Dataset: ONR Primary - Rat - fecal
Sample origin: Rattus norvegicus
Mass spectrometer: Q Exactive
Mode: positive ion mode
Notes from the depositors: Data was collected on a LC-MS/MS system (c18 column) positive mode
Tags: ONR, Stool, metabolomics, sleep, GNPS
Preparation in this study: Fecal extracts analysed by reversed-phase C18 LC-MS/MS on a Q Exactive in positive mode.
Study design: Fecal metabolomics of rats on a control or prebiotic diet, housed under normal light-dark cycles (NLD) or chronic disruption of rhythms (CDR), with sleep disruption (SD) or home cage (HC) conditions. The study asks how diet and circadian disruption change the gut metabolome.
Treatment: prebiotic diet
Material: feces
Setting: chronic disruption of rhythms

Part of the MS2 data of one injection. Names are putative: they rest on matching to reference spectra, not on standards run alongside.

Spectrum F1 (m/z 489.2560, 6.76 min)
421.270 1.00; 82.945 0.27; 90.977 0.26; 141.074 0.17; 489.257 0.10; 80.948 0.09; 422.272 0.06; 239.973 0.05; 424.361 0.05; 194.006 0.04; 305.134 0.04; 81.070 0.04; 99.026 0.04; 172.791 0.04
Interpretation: No annotation.

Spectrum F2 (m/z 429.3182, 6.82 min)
429.319 1.00 [C22H46NaO6+ (precursor)]; 115.037 0.39 [C3H8NaO3+]; 149.096 0.10 [C10H13O+]; 151.075 0.02 [C9H11O2+]
Interpretation: C22H46NaO6+; most likely C22H46O6 as [M+Na]+. No structure assigned. Estimated probability 0.95.

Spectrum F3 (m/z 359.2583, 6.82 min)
191.107 1.00 [C12H15O2+]; 151.076 0.51 [C9H11O2+]; 177.091 0.31 [C11H13O2+]; 205.122 0.28 [C13H17O2+]; 175.112 0.23 [C12H15O+]; 359.258 0.20 [C23H35O3+ (precursor)]; 81.070 0.11 [C6H9+]; 189.128 0.09 [C13H17O+]; 109.101 0.08 [C8H13+]; 161.096 0.07 [C11H13O+]; 217.123 0.06 [C14H17O2+]; 95.086 0.06 [C7H11+]; 313.253 0.06 [C22H33O+ (loss of CH2O2)]; 173.096 0.05 [C12H13O+]; 69.070 0.05 [C5H9+]; 135.081 0.05 [C9H11O+]
Interpretation: The ion is C23H35O3+. Estimated probability 1.00.

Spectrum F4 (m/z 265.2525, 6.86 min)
265.253 1.00 [C18H33O+ (precursor)]; 95.086 0.75 [C7H11+]; 69.070 0.58 [C5H9+]; 81.070 0.56 [C6H9+]; 97.101 0.54 [C7H13+]; 83.086 0.52 [C6H11+]; 121.101 0.44 [C9H13+]; 247.243 0.44 [C18H31+ (loss of H2O)]; 135.117 0.43 [C10H15+]; 109.101 0.37 [C8H13+]; 67.055 0.31 [C5H7+]; 111.117 0.26 [C8H15+]; 57.070 0.22 [C4H9+]; 93.070 0.22 [C7H9+]; 149.133 0.13 [C11H17+]; 123.116 0.13 [C9H15+]; 163.148 0.11 [C12H19+]; 55.055 0.11 [C4H7+]; 71.086 0.11 [C5H11+]; 128.954 0.10; 85.101 0.08 [C6H13+]; 97.065 0.08 [C6H9O+]; 107.086 0.07 [C8H11+]; 111.081 0.06 [C7H11O+]; 247.266 0.06; 98.989 0.05; 74.898 0.05
Interpretation: [M+H-H2O]+ of FA 18:1, C18H34O2; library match, given at the level the spectrum supports. Belongs to fatty acid.

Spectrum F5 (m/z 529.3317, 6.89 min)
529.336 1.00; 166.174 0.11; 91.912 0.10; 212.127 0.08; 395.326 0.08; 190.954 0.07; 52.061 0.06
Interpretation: Not annotated.
